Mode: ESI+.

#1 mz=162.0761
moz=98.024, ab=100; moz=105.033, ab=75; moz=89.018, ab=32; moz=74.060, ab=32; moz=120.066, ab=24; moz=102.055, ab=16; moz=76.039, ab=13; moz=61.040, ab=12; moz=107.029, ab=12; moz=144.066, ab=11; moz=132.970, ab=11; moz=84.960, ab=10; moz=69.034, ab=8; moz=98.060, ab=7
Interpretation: C6H12NO4+; most likely C6H11NO4 as [M+H]+. No structure assigned. tR 6.4 min.
Assigned peaks: m/z 144.066 C6H10NO3+ (loss of H2O); m/z 120.066 C4H10NO3+ (loss of C2H2O); m/z 102.055 C4H8NO2+ (loss of C2H4O2); m/z 98.060 C5H8NO+ (loss of CH2O2 + H2O); m/z 98.024 C4H4NO2+ (loss of C2H8O2); m/z 76.039 C2H6NO2+ (loss of C4H6O2); m/z 74.060 C3H8NO+ (loss of C3H4O3); m/z 69.034 C4H5O+ (loss of C2H7NO3)
Candidates for C6H11NO4 [M+H]+, with the chance of each: N-acetyl-threonine, CC(=O)NC(C(=O)O)C(C)O (0.06); 3-hydroxybutyroyl glycine, CC(O)CC(=O)NCC(=O)O (0.04); other (0.90)

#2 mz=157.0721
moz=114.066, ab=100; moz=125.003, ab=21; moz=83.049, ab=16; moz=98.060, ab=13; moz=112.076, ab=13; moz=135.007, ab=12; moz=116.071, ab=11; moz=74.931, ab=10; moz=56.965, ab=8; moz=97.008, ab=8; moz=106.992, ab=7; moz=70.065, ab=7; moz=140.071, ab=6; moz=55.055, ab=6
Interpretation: C5H9N4O2+; most likely C5H8N4O2 as [M+H]+. No structure assigned. tR 3.1 min.
Assigned peaks: m/z 114.066 C4H8N3O+ (loss of HNCO); m/z 70.065 C4H8N+ (loss of CHN3O2)

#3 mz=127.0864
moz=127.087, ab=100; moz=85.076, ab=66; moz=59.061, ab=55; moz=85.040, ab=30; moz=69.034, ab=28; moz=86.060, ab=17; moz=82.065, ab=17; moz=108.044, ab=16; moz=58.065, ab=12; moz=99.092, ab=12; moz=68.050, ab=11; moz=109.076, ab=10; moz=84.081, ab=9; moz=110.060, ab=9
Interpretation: Ion formula C6H11N2O+; adduct and structure open. tR 9.2 min.
Assigned peaks: m/z 127.087 C6H11N2O+ precursor; m/z 110.060 C6H8NO+ (loss of NH3); m/z 109.076 C6H9N2+ (loss of H2O); m/z 99.092 C5H11N2+ (loss of CO); m/z 86.060 C4H8NO+ (loss of C2H3N); m/z 85.076 C4H9N2+ (loss of C2H2O); m/z 85.040 C3H5N2O+ (loss of C3H6); m/z 84.081 C5H10N+ (loss of HNCO); m/z 82.065 C5H8N+ (loss of CH3NO); m/z 69.034 C4H5O+ (loss of C2H6N2); m/z 68.050 C4H6N+ (loss of C2H5NO); m/z 59.061 C2H7N2+ (loss of C4H4O); m/z 58.065 C3H8N+ (loss of C3H3NO)

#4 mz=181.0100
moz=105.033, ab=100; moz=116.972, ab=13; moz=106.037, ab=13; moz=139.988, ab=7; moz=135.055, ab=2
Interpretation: Not annotated. tR 10.4 min.

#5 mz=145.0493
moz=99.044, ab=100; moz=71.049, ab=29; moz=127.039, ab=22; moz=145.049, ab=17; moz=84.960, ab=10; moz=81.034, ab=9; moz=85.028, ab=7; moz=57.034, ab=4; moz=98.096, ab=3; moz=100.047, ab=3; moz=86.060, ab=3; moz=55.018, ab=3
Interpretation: Ion formula C6H9O4+; adduct and structure open. tR 1.5 min.
Assigned peaks: m/z 145.049 C6H9O4+ precursor; m/z 127.039 C6H7O3+ (loss of H2O); m/z 99.044 C5H7O2+ (loss of CH2O2); m/z 85.028 C4H5O2+ (loss of C2H4O2); m/z 81.034 C5H5O+ (loss of CH2O2 + H2O); m/z 71.049 C4H7O+ (loss of C2H2O3)

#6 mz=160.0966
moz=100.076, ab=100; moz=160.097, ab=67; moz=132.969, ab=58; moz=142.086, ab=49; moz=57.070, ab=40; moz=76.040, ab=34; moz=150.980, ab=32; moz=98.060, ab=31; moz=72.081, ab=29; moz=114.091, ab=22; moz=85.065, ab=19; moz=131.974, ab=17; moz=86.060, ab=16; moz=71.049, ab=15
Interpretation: C7H14NO3+; most likely C7H13NO3 as [M+H]+. No structure assigned. tR 5.2 min.
Assigned peaks: m/z 160.097 C7H14NO3+ precursor; m/z 142.086 C7H12NO2+ (loss of H2O); m/z 114.091 C6H12NO+ (loss of CH2O2); m/z 100.076 C5H10NO+ (loss of C2H4O2); m/z 98.060 C5H8NO+ (loss of C2H6O2); m/z 86.060 C4H8NO+ (loss of C3H6O2); m/z 85.065 C5H9O+ (loss of C2H5NO2); m/z 76.040 C2H6NO2+ (loss of C5H8O); m/z 72.081 C4H10N+ (loss of C3H4O3); m/z 71.049 C4H7O+ (loss of C3H7NO2); m/z 57.070 C4H9+
Candidates for C7H13NO3 [M+H]+, with the chance of each: Gly-C5:0, CCCCC(=O)NCC(=O)O (0.08); Isovalerylglycine, CC(C)CC(=O)NCC(=O)O (0.04); 2-methylbutyrylglycine, CCC(C)C(=O)NCC(=O)O (0.03); other (0.85)

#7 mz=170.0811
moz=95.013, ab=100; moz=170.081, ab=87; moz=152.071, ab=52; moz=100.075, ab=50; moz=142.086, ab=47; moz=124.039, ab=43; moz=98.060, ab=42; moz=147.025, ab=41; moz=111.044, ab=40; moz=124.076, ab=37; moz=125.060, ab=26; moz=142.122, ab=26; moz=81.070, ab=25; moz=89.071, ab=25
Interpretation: Ion formula C8H12NO3+; adduct and structure open. tR 0.4 min.
Assigned peaks: m/z 170.081 C8H12NO3+ precursor; m/z 152.071 C8H10NO2+ (loss of H2O); m/z 142.086 C7H12NO2+ (loss of CO); m/z 125.060 C7H9O2+ (loss of CH3NO); m/z 124.076 C7H10NO+ (loss of CH2O2); m/z 124.039 C6H6NO2+ (loss of C2H6O); m/z 111.044 C6H7O2+ (loss of C2H5NO); m/z 100.075 C5H10NO+ (loss of C3H2O2); m/z 98.060 C5H8NO+ (loss of C3H4O2); m/z 95.013 C5H3O2+ (loss of C3H9NO); m/z 81.070 C6H9+ (loss of C2H3NO3)

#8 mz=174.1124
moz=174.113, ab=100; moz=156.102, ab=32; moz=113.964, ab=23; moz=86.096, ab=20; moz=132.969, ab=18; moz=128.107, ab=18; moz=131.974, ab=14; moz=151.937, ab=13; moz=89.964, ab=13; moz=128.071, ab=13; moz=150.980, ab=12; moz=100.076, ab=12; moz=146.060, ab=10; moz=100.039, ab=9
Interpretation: C8H16NO3+; most likely C8H15NO3 as [M+H]+. No structure assigned. tR 2.4 min.
Assigned peaks: m/z 174.113 C8H16NO3+ precursor; m/z 156.102 C8H14NO2+ (loss of H2O); m/z 128.107 C7H14NO+ (loss of CH2O2); m/z 128.071 C6H10NO2+ (loss of C2H6O); m/z 100.076 C5H10NO+ (loss of C3H6O2); m/z 100.039 C4H6NO2+ (loss of C4H10O); m/z 86.096 C5H12N+ (loss of C3H4O3)
Candidates for C8H15NO3 [M+H]+, with the chance of each: N-acetyl-l-leucine, CC(=O)NC(CC(C)C)C(=O)O (0.15); N-Acetyl-allo-isoleucine, CCC(C)C(NC(C)=O)C(=O)O (0.04); N-acetyl-d-norleucine, CCCCC(NC(C)=O)C(=O)O (0.04); other (0.77)

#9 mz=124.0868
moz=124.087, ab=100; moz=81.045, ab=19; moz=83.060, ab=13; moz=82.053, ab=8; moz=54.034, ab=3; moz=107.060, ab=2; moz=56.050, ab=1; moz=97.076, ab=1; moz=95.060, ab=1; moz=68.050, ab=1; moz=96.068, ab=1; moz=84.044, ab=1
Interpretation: Ion formula C6H10N3+; adduct and structure open. tR 10.2 min.
Assigned peaks: m/z 124.087 C6H10N3+ precursor; m/z 107.060 C6H7N2+ (loss of NH3); m/z 97.076 C5H9N2+ (loss of HCN); m/z 95.060 C5H7N2+ (loss of CH3N); m/z 83.060 C4H7N2+ (loss of C2H3N); m/z 81.045 C4H5N2+ (loss of C2H5N); m/z 68.050 C4H6N+ (loss of C2H4N2); m/z 56.050 C3H6N+ (loss of C3H4N2); m/z 54.034 C3H4N+ (loss of C3H6N2)

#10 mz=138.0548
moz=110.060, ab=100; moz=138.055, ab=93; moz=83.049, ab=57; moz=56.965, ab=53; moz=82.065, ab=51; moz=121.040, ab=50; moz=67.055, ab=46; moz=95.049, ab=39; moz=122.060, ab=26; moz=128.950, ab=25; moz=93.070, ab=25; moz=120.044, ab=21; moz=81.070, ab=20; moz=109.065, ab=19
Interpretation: Ion formula C7H8NO2+; adduct and structure open. tR 1.1 min.
Assigned peaks: m/z 138.055 C7H8NO2+ precursor; m/z 120.044 C7H6NO+ (loss of H2O); m/z 110.060 C6H8NO+ (loss of CO); m/z 95.049 C6H7O+ (loss of HNCO); m/z 83.049 C5H7O+ (loss of C2HNO); m/z 82.065 C5H8N+ (loss of C2O2); m/z 67.055 C5H7+ (loss of C2HNO2)

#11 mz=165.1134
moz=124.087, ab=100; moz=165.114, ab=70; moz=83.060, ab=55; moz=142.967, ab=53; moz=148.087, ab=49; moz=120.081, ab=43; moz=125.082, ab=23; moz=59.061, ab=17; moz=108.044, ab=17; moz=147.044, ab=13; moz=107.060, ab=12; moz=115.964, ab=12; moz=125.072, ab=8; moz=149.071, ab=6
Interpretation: Ion formula C8H13N4+; adduct and structure open. tR 7.2 min.
Assigned peaks: m/z 165.114 C8H13N4+ precursor; m/z 148.087 C8H10N3+ (loss of NH3); m/z 125.082 C5H9N4+ (loss of C3H4); m/z 124.087 C6H10N3+ (loss of C2H3N); m/z 107.060 C6H7N2+ (loss of C2H6N2); m/z 83.060 C4H7N2+ (loss of C4H6N2); m/z 59.061 C2H7N2+

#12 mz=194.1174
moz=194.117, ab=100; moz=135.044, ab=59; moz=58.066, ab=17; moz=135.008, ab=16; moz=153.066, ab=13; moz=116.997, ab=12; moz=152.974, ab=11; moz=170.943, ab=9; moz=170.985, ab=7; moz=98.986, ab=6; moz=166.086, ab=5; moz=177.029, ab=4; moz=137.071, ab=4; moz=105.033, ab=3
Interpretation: Ion formula C11H16NO2+; adduct and structure open. tR 4.9 min.
Assigned peaks: m/z 194.117 C11H16NO2+ precursor; m/z 166.086 C9H12NO2+ (loss of C2H4); m/z 135.044 C8H7O2+ (loss of C3H9N); m/z 105.033 C7H5O+ (loss of C4H11NO); m/z 58.066 C3H8N+

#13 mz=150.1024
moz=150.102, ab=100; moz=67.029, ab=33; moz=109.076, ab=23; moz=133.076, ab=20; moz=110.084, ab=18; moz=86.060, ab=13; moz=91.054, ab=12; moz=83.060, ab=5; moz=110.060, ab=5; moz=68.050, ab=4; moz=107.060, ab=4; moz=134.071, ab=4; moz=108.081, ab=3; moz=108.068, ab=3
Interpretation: Ion formula C8H12N3+; adduct and structure open. tR 9.7 min.
Assigned peaks: m/z 150.102 C8H12N3+ precursor; m/z 134.071 C7H8N3+ (loss of CH4); m/z 133.076 C8H9N2+ (loss of NH3); m/z 109.076 C6H9N2+ (loss of C2H3N); m/z 108.081 C7H10N+ (loss of CH2N2); m/z 107.060 C6H7N2+ (loss of C2H5N); m/z 91.054 C7H7+ (loss of CH5N3); m/z 83.060 C4H7N2+ (loss of C4H5N); m/z 68.050 C4H6N+ (loss of C4H6N2); m/z 67.029 C3H3N2+ (loss of C5H9N)

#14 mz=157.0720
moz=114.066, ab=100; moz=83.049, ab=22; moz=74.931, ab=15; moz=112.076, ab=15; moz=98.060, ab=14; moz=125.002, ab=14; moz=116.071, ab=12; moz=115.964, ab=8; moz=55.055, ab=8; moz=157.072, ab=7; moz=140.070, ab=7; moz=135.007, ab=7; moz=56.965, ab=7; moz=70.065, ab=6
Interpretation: C5H9N4O2+; most likely C5H8N4O2 as [M+H]+. No structure assigned. tR 4.7 min.
Assigned peaks: m/z 157.072 C5H9N4O2+ precursor; m/z 114.066 C4H8N3O+ (loss of HNCO); m/z 70.065 C4H8N+ (loss of CHN3O2)

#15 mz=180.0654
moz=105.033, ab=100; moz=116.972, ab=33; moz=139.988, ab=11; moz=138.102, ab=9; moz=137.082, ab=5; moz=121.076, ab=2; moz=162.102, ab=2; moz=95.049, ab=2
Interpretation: Ion formula C9H10NO3+; adduct and structure open. Class: Benzene and substituted derivatives. tR 9.6 min.
Assigned peaks: m/z 105.033 C7H5O+ (loss of C2H5NO2)

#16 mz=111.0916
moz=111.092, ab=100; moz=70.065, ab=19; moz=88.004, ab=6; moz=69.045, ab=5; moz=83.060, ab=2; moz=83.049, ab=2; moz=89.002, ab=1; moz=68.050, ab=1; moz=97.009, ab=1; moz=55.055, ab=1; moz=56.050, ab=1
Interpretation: Ion formula C6H11N2+; adduct and structure open. tR 10.2 min.
Assigned peaks: m/z 111.092 C6H11N2+ precursor; m/z 83.060 C4H7N2+ (loss of C2H4); m/z 70.065 C4H8N+ (loss of C2H3N); m/z 69.045 C3H5N2+ (loss of C3H6); m/z 68.050 C4H6N+ (loss of C2H5N); m/z 56.050 C3H6N+ (loss of C3H5N); m/z 55.055 C4H7+ (loss of C2H4N2)

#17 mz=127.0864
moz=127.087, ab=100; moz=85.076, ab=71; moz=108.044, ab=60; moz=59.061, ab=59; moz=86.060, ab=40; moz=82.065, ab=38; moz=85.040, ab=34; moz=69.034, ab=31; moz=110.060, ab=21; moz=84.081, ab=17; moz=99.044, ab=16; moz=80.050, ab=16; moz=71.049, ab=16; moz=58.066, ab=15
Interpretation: Ion formula C6H11N2O+; adduct and structure open. tR 8.6 min.
Assigned peaks: m/z 127.087 C6H11N2O+ precursor; m/z 110.060 C6H8NO+ (loss of NH3); m/z 86.060 C4H8NO+ (loss of C2H3N); m/z 85.076 C4H9N2+ (loss of C2H2O); m/z 85.040 C3H5N2O+ (loss of C3H6); m/z 84.081 C5H10N+ (loss of HNCO); m/z 82.065 C5H8N+ (loss of CH3NO); m/z 80.050 C5H6N+ (loss of CH5NO); m/z 71.049 C4H7O+ (loss of C2H4N2); m/z 69.034 C4H5O+ (loss of C2H6N2); m/z 59.061 C2H7N2+ (loss of C4H4O); m/z 58.066 C3H8N+ (loss of C3H3NO)

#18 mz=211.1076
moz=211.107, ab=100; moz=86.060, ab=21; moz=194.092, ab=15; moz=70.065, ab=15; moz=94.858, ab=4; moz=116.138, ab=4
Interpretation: C10H15N2O3+; most likely C10H14N2O3 as [M+H]+. No structure assigned. Class: Carboxylic acids and derivatives. tR 10.4 min.
Assigned peaks: m/z 211.107 C10H15N2O3+ precursor; m/z 86.060 C4H8NO+; m/z 70.065 C4H8N+
Candidates for C10H14N2O3 [M+H]+, with the chance of each: Cyclic-Pro-hyp, O=C1C2CC(O)CN2C(=O)C2CCCN12 (0.43); Pelopurin A, O=C1C2CCCN2C(=O)C2(O)CCCN12 (0.05); other (0.52)

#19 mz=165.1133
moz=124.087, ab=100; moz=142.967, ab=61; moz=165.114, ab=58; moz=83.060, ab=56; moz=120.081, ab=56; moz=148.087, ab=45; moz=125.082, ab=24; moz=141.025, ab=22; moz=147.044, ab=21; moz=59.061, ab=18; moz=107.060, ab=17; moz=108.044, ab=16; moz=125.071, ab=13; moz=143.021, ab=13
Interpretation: Ion formula C8H13N4+; adduct and structure open. tR 6.7 min.
Assigned peaks: m/z 165.114 C8H13N4+ precursor; m/z 148.087 C8H10N3+ (loss of NH3); m/z 125.082 C5H9N4+ (loss of C3H4); m/z 124.087 C6H10N3+ (loss of C2H3N); m/z 107.060 C6H7N2+ (loss of C2H6N2); m/z 83.060 C4H7N2+ (loss of C4H6N2); m/z 59.061 C2H7N2+

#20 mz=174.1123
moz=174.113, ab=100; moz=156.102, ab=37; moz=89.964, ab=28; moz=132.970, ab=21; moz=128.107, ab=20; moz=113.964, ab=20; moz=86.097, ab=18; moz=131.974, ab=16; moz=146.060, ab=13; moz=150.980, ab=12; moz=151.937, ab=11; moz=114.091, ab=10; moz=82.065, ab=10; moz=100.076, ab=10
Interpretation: C8H16NO3+; most likely C8H15NO3 as [M+H]+. No structure assigned. tR 1.2 min.
Assigned peaks: m/z 174.113 C8H16NO3+ precursor; m/z 156.102 C8H14NO2+ (loss of H2O); m/z 128.107 C7H14NO+ (loss of CH2O2); m/z 114.091 C6H12NO+ (loss of C2H4O2); m/z 100.076 C5H10NO+ (loss of C3H6O2); m/z 86.097 C5H12N+ (loss of C3H4O3); m/z 82.065 C5H8N+ (loss of C3H8O3)
Candidates for C8H15NO3 [M+H]+, with the chance of each: N-acetyl-l-leucine, CC(=O)NC(CC(C)C)C(=O)O (0.18); N-Acetyl-allo-isoleucine, CCC(C)C(NC(C)=O)C(=O)O (0.04); N-acetyl-d-norleucine, CCCCC(NC(C)=O)C(=O)O (0.04); other (0.74)

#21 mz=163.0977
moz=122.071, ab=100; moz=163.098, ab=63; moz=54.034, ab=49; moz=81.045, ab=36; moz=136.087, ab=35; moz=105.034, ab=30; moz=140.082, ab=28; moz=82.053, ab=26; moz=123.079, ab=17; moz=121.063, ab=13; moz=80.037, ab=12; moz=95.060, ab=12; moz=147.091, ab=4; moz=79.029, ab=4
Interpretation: Ion formula C8H11N4+; adduct and structure open. tR 10.0 min.
Assigned peaks: m/z 163.098 C8H11N4+ precursor; m/z 136.087 C7H10N3+ (loss of HCN); m/z 123.079 C6H9N3+•; m/z 122.071 C6H8N3+ (loss of C2H3N); m/z 121.063 C6H7N3+•; m/z 95.060 C5H7N2+ (loss of C3H4N2); m/z 81.045 C4H5N2+ (loss of C4H6N2); m/z 80.037 C4H4N2+•; m/z 79.029 C4H3N2+ (loss of C4H8N2); m/z 54.034 C3H4N+

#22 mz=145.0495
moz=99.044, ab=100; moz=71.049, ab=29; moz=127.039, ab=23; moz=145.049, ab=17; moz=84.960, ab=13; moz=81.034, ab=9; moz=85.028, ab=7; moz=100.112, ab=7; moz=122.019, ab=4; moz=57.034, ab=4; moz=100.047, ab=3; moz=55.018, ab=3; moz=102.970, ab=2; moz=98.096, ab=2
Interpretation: Ion formula C6H9O4+; adduct and structure open. tR 0.0 min.
Assigned peaks: m/z 145.049 C6H9O4+ precursor; m/z 127.039 C6H7O3+ (loss of H2O); m/z 99.044 C5H7O2+ (loss of CH2O2); m/z 85.028 C4H5O2+ (loss of C2H4O2); m/z 81.034 C5H5O+ (loss of CH2O2 + H2O); m/z 71.049 C4H7O+ (loss of C2H2O3)

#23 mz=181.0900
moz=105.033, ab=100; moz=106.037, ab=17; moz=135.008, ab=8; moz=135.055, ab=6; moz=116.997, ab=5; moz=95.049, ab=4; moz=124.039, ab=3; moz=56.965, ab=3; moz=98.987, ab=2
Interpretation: Not annotated. tR 4.7 min.

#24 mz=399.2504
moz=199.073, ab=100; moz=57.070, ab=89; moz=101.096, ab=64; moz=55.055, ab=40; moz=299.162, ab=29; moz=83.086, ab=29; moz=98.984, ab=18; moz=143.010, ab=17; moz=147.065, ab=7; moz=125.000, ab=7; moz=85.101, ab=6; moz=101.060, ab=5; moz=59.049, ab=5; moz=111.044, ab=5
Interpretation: Tri(butoxyethyl)phosphate, CCCCOCCOP(=O)(OCCOCCCC)OCCOCCCC; C18H39O7P, [M+H]+. No standard was run. Class: Organic phosphoric acids and derivatives. tR 6.4 min.
Assigned peaks: m/z 299.162 C12H28O6P+; m/z 199.073 C6H16O5P+; m/z 147.065 C6H11O4+; m/z 143.010 C2H8O5P+; m/z 125.000 C2H6O4P+; m/z 111.044 C6H7O2+; m/z 101.096 C6H13O+; m/z 101.060 C5H9O2+; m/z 98.984 H4O4P+; m/z 85.101 C6H13+; m/z 83.086 C6H11+; m/z 59.049 C3H7O+; m/z 57.070 C4H9+; m/z 55.055 C4H7+
Candidates for C18H39O7P [M+H]+, with the chance of each: Tri(butoxyethyl)phosphate, CCCCOCCOP(=O)(OCCOCCCC)OCCOCCCC (0.97); other (0.03)

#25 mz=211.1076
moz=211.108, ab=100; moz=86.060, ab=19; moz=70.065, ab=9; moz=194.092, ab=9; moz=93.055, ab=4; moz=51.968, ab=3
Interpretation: C10H15N2O3+; most likely C10H14N2O3 as [M+H]+. No structure assigned. Class: Carboxylic acids and derivatives. tR 9.9 min.
Assigned peaks: m/z 211.108 C10H15N2O3+ precursor; m/z 93.055 C3H9O3+; m/z 86.060 C4H8NO+; m/z 70.065 C4H8N+
Candidates for C10H14N2O3 [M+H]+, with the chance of each: Cyclic-Pro-hyp, O=C1C2CC(O)CN2C(=O)C2CCCN12 (0.43); Pelopurin A, O=C1C2CCCN2C(=O)C2(O)CCCN12 (0.05); other (0.52)

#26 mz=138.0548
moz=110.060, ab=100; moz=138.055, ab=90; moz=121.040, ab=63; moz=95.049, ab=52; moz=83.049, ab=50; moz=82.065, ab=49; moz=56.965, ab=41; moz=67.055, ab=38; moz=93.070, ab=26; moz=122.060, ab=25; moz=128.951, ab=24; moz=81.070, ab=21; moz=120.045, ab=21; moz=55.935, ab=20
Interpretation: Ion formula C7H8NO2+; adduct and structure open. tR 0.6 min.
Assigned peaks: m/z 138.055 C7H8NO2+ precursor; m/z 120.045 C7H6NO+ (loss of H2O); m/z 110.060 C6H8NO+ (loss of CO); m/z 95.049 C6H7O+ (loss of HNCO); m/z 83.049 C5H7O+ (loss of C2HNO); m/z 82.065 C5H8N+ (loss of C2O2); m/z 67.055 C5H7+ (loss of C2HNO2)

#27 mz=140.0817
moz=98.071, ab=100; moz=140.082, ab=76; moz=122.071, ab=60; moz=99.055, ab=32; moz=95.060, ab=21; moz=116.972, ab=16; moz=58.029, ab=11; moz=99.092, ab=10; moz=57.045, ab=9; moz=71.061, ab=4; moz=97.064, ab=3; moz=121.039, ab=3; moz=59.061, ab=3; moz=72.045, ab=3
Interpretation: Ion formula C6H10N3O+; adduct and structure open. Class: Organonitrogen compounds. tR 10.1 min.
Assigned peaks: m/z 140.082 C6H10N3O+ precursor; m/z 122.071 C6H8N3+ (loss of H2O); m/z 99.055 C4H7N2O+ (loss of C2H3N); m/z 98.071 C4H8N3+ (loss of C2H2O); m/z 95.060 C5H7N2+ (loss of CH3NO); m/z 58.029 C2H4NO+ (loss of C4H6N2); m/z 57.045 C2H5N2+ (loss of C4H5NO)

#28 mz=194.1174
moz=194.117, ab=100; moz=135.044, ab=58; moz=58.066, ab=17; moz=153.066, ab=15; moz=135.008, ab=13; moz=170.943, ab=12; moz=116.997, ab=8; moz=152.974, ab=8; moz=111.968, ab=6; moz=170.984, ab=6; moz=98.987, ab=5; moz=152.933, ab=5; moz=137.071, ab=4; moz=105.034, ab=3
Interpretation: Ion formula C11H16NO2+; adduct and structure open. tR 5.4 min.
Assigned peaks: m/z 194.117 C11H16NO2+ precursor; m/z 135.044 C8H7O2+ (loss of C3H9N); m/z 105.034 C7H5O+ (loss of C4H11NO); m/z 58.066 C3H8N+

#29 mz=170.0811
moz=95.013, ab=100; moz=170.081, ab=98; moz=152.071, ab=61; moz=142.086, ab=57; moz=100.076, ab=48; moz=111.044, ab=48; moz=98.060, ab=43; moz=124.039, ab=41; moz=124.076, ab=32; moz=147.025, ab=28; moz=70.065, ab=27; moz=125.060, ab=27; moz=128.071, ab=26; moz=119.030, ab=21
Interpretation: Ion formula C8H12NO3+; adduct and structure open. tR 1.4 min.
Assigned peaks: m/z 170.081 C8H12NO3+ precursor; m/z 152.071 C8H10NO2+ (loss of H2O); m/z 142.086 C7H12NO2+ (loss of CO); m/z 128.071 C6H10NO2+ (loss of C2H2O); m/z 125.060 C7H9O2+ (loss of CH3NO); m/z 124.076 C7H10NO+ (loss of CH2O2); m/z 124.039 C6H6NO2+ (loss of C2H6O); m/z 111.044 C6H7O2+ (loss of C2H5NO); m/z 100.076 C5H10NO+ (loss of C3H2O2); m/z 98.060 C5H8NO+ (loss of C3H4O2); m/z 95.013 C5H3O2+ (loss of C3H9NO); m/z 70.065 C4H8N+

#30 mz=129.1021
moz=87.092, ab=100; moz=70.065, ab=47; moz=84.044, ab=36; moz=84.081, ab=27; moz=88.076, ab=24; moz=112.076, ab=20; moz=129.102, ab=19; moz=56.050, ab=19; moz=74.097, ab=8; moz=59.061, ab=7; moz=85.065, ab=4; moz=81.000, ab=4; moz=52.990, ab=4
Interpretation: Ion formula C6H13N2O+; adduct and structure open. tR 10.2 min.
Assigned peaks: m/z 129.102 C6H13N2O+ precursor; m/z 112.076 C6H10NO+ (loss of NH3); m/z 88.076 C4H10NO+ (loss of C2H3N); m/z 87.092 C4H11N2+ (loss of C2H2O); m/z 85.065 C5H9O+ (loss of CH4N2); m/z 84.081 C5H10N+ (loss of CH3NO); m/z 84.044 C4H6NO+ (loss of C2H7N); m/z 74.097 C4H12N+ (loss of C2HNO); m/z 70.065 C4H8N+ (loss of C2H5NO); m/z 59.061 C2H7N2+ (loss of C4H6O); m/z 56.050 C3H6N+ (loss of C3H7NO)

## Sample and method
Mass spectrometer: Q Exactive
Study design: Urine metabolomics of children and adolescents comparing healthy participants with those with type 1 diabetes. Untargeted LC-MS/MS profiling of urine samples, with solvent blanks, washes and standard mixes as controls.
This injection: run type: blank; method: C18 RP-UHPLC positive mode, Q Exactive
Study: SEED Grants - - Urine
Keywords: GNPS, Urine, SEED Grants, Metabolomics
